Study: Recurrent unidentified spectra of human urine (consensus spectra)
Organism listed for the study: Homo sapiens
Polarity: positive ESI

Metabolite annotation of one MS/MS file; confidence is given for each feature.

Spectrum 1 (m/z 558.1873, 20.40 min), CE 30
strong (>30%): 250.1125 [C11H16N5S+]
medium (5-30%): 194.0498 [C7H8N5S+] 182.0498 [C6H8N5S+] 382.1549 [C16H24N5O4S+]
weak (<5%): 558.1862 [C22H32N5O10S+ precursor] 382.2636
Best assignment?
C22H32N5O10S+; most likely C22H31N5O10S as [M+H]+. No structure assigned.
Chance of each structure for C22H31N5O10S [M+H]+: 0.04 CSc1nc(NCC=C(C)C)c2ncn(C3OC(COC4OC(C(=O)O)C(O)C(O)C4O)C(O)C3O)c2n1 (in silico) | 0.04 CSc1nc(NCC=C(C)C)c2ncn(C3OC(CO)C(OC4OC(C(=O)O)C(O)C(O)C4O)C3O)c2n1 (in silico) | 0.03 CSc1nc(NCC=C(C)C)c2ncn(C3OC(CO)C(O)C3OC3OC(C(=O)O)C(O)C(O)C3O)c2n1 (in silico) | 0.89 other

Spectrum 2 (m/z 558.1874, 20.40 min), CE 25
strong (>30%): 250.1125 [C11H16N5S+]
medium (5-30%): 194.0498 [C7H8N5S+] 382.1553 [C16H24N5O4S+] 182.0498 [C6H8N5S+] 558.1871 [C22H32N5O10S+ precursor]
Best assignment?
C22H32N5O10S+; most likely C22H31N5O10S as [M+H]+. No structure assigned. Likely class: Purine nucleosides.
Chance of each structure for C22H31N5O10S [M+H]+: 0.04 CSc1nc(NCC=C(C)C)c2ncn(C3OC(COC4OC(C(=O)O)C(O)C(O)C4O)C(O)C3O)c2n1 (in silico) | 0.04 CSc1nc(NCC=C(C)C)c2ncn(C3OC(CO)C(OC4OC(C(=O)O)C(O)C(O)C4O)C3O)c2n1 (in silico) | 0.03 CSc1nc(NCC=C(C)C)c2ncn(C3OC(CO)C(O)C3OC3OC(C(=O)O)C(O)C(O)C3O)c2n1 (in silico) | 0.89 other

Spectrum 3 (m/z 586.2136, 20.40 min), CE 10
strong (>30%): 231.1017 [C14H15O3+]
medium (5-30%): 321.0818 [C12H17O10+] 356.1190 [C12H22NO11+] 163.0602 [C6H11O5+] 145.0497 [C6H9O4+] 586.2134 [C26H36NO14+ precursor]
weak (<5%): 85.0285 [C4H5O2+] 127.0391 [C6H7O3+] 339.0925 141.0184 303.0712 159.0290 285.0607 97.0284 185.0965
What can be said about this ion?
Ion formula C26H36NO14+; adduct and structure open.

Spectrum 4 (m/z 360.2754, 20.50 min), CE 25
strong (>30%): 360.2750 [C19H38NO5+ precursor] 85.0287 [C4H5O2+]
medium (5-30%): 283.1909 [C16H27O4+ (loss of C3H11NO)] 60.0810 [C3H10N+]
weak (<5%): 319.0656 163.1485 [C12H19+] 181.1590 [C12H21O+] 157.9898 160.9882 342.1734 144.1020 [C7H14NO2+] 337.1316 95.0856 [C7H11+] 221.1544 316.0674 178.2258 97.1013 314.1780
Which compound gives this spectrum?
CAR 12:0;O, C19H37NO5, [M+H]+; acylcarnitine by its class-specific fragments.

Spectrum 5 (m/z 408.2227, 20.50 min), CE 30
strong (>30%): 179.1431 [C12H19O+] 161.1326 [C12H17+] 137.1326 [C10H17+] 185.0961 [C13H13O+] 337.2530 95.0858 [C7H11+]
medium (5-30%): 375.0840 232.1322 81.0702 [C6H9+] 100.0760 186.0995 393.0945 119.0858 [C9H11+] 141.0182 [C6H5O4+] 135.1166 [C10H15+] 319.2417 213.0421 295.2422
Identity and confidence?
Ion formula C18H34NO9+; adduct and structure open.

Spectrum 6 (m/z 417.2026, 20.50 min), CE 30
strong (>30%): 232.0971 [C13H14NO3+] 150.0914 [C9H12NO+] 292.1184 [C15H18NO5+] 166.0863 [C9H12NO2+] 357.1814 [C20H25N2O4+ (loss of C2H4O2)]
medium (5-30%): 275.1758 [C16H23N2O2+] 274.1077 [C15H16NO4+] 126.0914 [C7H12NO+] 168.1020 [C9H14NO2+]
weak (<5%): 417.2004 [C22H29N2O6+ precursor] 167.0943 83.0855 55.0542 204.1020 125.0234 399.2154 345.1885 108.0809
Best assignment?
Tentative composition C22H29N2O6+.

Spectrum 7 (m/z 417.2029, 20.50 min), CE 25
strong (>30%): 292.1185 [C15H18NO5+] 232.0973 [C13H14NO3+] 150.0917 [C9H12NO+] 417.2017 [C22H29N2O6+ precursor] 357.1815 [C20H25N2O4+ (loss of C2H4O2)]
medium (5-30%): 275.1759 [C16H23N2O2+] 166.0867 [C9H12NO2+] 274.1080 [C15H16NO4+] 126.0916 [C7H12NO+] 168.1022 [C9H14NO2+]
weak (<5%): 399.2172 399.1900 329.0904 167.0944 81.0700 83.0858 381.2046
Best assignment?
Ion formula C22H29N2O6+; adduct and structure open.

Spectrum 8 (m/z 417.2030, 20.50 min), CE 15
strong (>30%): 417.2028 [C22H29N2O6+ precursor]
medium (5-30%): 292.1186 [C15H18NO5+] 275.1761 [C16H23N2O2+]
weak (<5%): 357.1817 [C20H25N2O4+ (loss of C2H4O2)] 274.1081 [C15H16NO4+] 399.1922 [C22H27N2O5+ (loss of H2O)] 150.0918 [C9H12NO+] 232.0971 293.1876
Which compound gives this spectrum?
Ion formula C22H29N2O6+; adduct and structure open.
